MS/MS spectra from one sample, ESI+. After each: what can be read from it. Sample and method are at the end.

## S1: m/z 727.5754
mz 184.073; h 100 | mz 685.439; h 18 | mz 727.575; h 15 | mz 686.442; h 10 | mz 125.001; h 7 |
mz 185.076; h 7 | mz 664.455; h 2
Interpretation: Lipid: SM 36:3;O2 (C41H79N2O6P, [M+H]+). Only the total of carbons and double bonds is known. RT 12.0 min.
Assigned peaks: 125.001: C2H6O4P+ | 184.073: C5H15NO4P+ | 727.575: C41H80N2O6P+ (precursor)

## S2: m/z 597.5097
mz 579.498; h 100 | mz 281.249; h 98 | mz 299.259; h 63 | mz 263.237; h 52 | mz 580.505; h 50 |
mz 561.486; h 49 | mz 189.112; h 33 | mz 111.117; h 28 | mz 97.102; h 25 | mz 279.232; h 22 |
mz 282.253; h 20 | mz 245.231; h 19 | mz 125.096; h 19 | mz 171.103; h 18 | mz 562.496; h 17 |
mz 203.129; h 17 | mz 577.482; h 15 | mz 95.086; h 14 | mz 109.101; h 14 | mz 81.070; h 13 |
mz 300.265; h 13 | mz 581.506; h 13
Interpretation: Tentative composition C36H69O6+. Confidence 0.80. RT 12.0 min.
Assigned peaks: 81.070: C6H9+ | 95.086: C7H11+ | 97.102: C7H13+ | 109.101: C8H13+ | 111.117: C8H15+ | 125.096: C8H13O+ | 189.112: C9H17O4+ | 263.237: C18H31O+ | 279.232: C18H31O2+ | 281.249: C18H33O2+ | 299.259: C18H35O3+ | 562.496: C36H66O4+• | 579.498: C36H67O5+ loss of H2O

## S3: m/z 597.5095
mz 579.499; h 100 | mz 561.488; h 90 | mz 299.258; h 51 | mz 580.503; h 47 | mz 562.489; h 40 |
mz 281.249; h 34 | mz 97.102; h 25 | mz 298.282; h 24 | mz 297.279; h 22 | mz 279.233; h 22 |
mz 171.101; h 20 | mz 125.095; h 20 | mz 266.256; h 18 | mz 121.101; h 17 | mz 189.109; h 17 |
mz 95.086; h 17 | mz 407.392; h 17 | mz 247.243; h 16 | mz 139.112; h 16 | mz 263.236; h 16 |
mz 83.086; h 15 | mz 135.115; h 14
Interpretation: Composition C36H69O6+; not identified further. Confidence 0.98. RT 12.1 min.
Assigned peaks: 83.086: C6H11+ | 95.086: C7H11+ | 97.102: C7H13+ | 121.101: C9H13+ | 125.095: C8H13O+ | 139.112: C9H15O+ | 171.101: C9H15O3+ | 281.249: C18H33O2+ | 297.279: C19H37O2+ | 299.258: C18H35O3+ | 561.488: C36H65O4+ loss of 2 H2O | 579.499: C36H67O5+ loss of H2O

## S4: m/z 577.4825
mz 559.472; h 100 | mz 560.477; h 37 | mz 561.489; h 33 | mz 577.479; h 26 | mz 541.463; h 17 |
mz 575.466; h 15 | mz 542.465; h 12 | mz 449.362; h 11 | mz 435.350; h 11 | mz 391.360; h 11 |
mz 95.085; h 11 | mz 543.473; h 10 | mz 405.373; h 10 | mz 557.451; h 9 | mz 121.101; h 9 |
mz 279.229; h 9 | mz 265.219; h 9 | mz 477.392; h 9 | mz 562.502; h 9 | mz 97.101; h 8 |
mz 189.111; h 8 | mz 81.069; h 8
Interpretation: Composition C36H65O5+; not identified further. Confidence 0.92. RT 12.2 min.
Assigned peaks: 81.069: C6H9+ | 95.085: C7H11+ | 97.101: C7H13+ | 121.101: C9H13+ | 405.373: C27H49O2+ | 449.362: C28H49O4+ | 541.463: C36H61O3+ loss of 2 H2O | 559.472: C36H63O4+ loss of H2O | 577.479: C36H65O5+ (precursor)

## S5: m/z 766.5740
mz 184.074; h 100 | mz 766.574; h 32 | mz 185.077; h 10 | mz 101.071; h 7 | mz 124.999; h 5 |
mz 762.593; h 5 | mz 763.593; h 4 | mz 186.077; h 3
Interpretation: Level 3: PC O-36:5 | C44H80NO7P | [M+H]+. Only the total of carbons and double bonds is known. RT 12.3 min.
Assigned peaks: 124.999: C2H6O4P+ | 184.074: C5H15NO4P+ | 766.574: C44H81NO7P+ (precursor)

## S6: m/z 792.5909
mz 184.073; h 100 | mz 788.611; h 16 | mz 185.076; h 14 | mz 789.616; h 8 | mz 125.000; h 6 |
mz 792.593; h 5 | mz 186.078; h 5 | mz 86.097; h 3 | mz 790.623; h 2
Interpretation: [M+H]+ of PC O-38:6, C46H82NO7P (rule-based lipid annotation). RT 12.6 min.
Assigned peaks: 125.000: C2H6O4P+ | 184.073: C5H15NO4P+ | 792.593: C46H83NO7P+ (precursor)

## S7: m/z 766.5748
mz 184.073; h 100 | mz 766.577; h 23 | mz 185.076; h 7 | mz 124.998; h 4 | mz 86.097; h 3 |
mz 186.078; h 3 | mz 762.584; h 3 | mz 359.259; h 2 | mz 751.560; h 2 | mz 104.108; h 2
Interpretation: Lipid: PC O-36:5 (C44H80NO7P, [M+H]+). RT 12.8 min.
Assigned peaks: 184.073: C5H15NO4P+ | 766.577: C44H81NO7P+ (precursor)

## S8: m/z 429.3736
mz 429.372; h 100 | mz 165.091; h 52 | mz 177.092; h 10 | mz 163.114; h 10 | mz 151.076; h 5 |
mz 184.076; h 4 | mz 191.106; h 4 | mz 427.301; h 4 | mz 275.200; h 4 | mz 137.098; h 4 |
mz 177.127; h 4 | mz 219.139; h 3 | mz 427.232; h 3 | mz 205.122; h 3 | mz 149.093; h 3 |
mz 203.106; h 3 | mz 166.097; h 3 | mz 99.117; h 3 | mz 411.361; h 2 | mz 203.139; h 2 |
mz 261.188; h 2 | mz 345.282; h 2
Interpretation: Composition C29H49O2+; not identified further. Class: Prenol lipids. Confidence 0.96. RT 12.8 min.
Assigned peaks: 99.117: C7H15+ | 151.076: C9H11O2+ | 165.091: C10H13O2+ | 177.092: C11H13O2+ | 177.127: C12H17O+ | 191.106: C12H15O2+ | 203.106: C13H15O2+ | 205.122: C13H17O2+ | 275.200: C18H27O2+ | 429.372: C29H49O2+ (precursor)
Ranked candidates for C29H48O2 [M+H]+: C=C(C)CCCC(C)CCCC(C)CCCC1(C)CCc2c(C)c(O)c(C)c(C)c2O1 (0.30) | C=C(C)C(CCC(C)CCCC(C)C)CCC1(C)CCc2c(C)c(O)c(C)c(C)c2O1 (0.03) | none of these (0.67)

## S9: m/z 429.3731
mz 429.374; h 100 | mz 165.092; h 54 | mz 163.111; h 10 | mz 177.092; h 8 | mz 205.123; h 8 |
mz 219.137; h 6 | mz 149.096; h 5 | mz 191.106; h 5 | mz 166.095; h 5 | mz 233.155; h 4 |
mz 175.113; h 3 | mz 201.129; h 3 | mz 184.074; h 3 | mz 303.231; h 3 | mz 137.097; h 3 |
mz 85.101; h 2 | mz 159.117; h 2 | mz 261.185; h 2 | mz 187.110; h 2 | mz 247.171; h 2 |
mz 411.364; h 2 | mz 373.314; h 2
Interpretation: Composition C29H49O2+; not identified further. Confidence 0.96. RT 12.8 min.
Assigned peaks: 85.101: C6H13+ | 137.097: C9H13O+ | 149.096: C10H13O+ | 163.111: C11H15O+ | 165.092: C10H13O2+ | 177.092: C11H13O2+ | 191.106: C12H15O2+ | 205.123: C13H17O2+ | 233.155: C15H21O2+ | 303.231: C20H31O2+ | 429.374: C29H49O2+ (precursor)

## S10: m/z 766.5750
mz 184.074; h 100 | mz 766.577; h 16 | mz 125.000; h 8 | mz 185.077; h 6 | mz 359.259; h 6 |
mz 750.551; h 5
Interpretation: Level 3: PC O-36:5 | C44H80NO7P | [M+H]+. Sum composition; the individual chains are not resolved. RT 12.9 min.
Assigned peaks: 125.000: C2H6O4P+ | 184.074: C5H15NO4P+ | 359.259: C23H35O3+ | 766.577: C44H81NO7P+ (precursor)

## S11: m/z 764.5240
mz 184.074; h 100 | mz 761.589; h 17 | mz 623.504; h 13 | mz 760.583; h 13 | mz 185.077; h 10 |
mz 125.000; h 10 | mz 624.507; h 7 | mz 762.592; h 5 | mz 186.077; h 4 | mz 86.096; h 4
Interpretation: Composition C43H75NO8P+; not identified further. Class: Glycerophospholipids. Confidence 0.99. RT 12.9 min.
Assigned peaks: 86.096: C5H12N+ | 125.000: C2H6O4P+ | 184.074: C5H15NO4P+ | 623.504: C41H67O4+

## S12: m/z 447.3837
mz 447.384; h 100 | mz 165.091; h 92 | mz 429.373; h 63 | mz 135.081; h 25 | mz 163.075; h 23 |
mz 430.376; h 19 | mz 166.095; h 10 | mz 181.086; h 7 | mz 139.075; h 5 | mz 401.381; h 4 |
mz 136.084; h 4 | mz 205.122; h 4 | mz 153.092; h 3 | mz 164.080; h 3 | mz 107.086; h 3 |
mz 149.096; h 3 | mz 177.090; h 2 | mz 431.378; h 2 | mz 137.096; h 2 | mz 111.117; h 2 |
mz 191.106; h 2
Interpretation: Composition C29H51O3+; not identified further. Class: Prenol lipids. Confidence 1.00. RT 13.4 min.
Assigned peaks: 135.081: C9H11O+ | 139.075: C8H11O2+ | 163.075: C10H11O2+ | 165.091: C10H13O2+ | 181.086: C10H13O3+ | 205.122: C13H17O2+ | 429.373: C29H49O2+ loss of H2O | 447.384: C29H51O3+ (precursor)

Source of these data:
Organism or sample type: Homo sapiens
Mass spectrometer: maXis 4G
Preparation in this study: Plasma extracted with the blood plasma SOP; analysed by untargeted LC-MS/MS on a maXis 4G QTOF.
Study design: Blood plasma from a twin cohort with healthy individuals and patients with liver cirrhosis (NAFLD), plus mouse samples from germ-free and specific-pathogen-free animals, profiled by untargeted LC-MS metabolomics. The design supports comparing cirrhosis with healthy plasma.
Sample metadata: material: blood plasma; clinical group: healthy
Dataset: Nobel twin study blood plasma
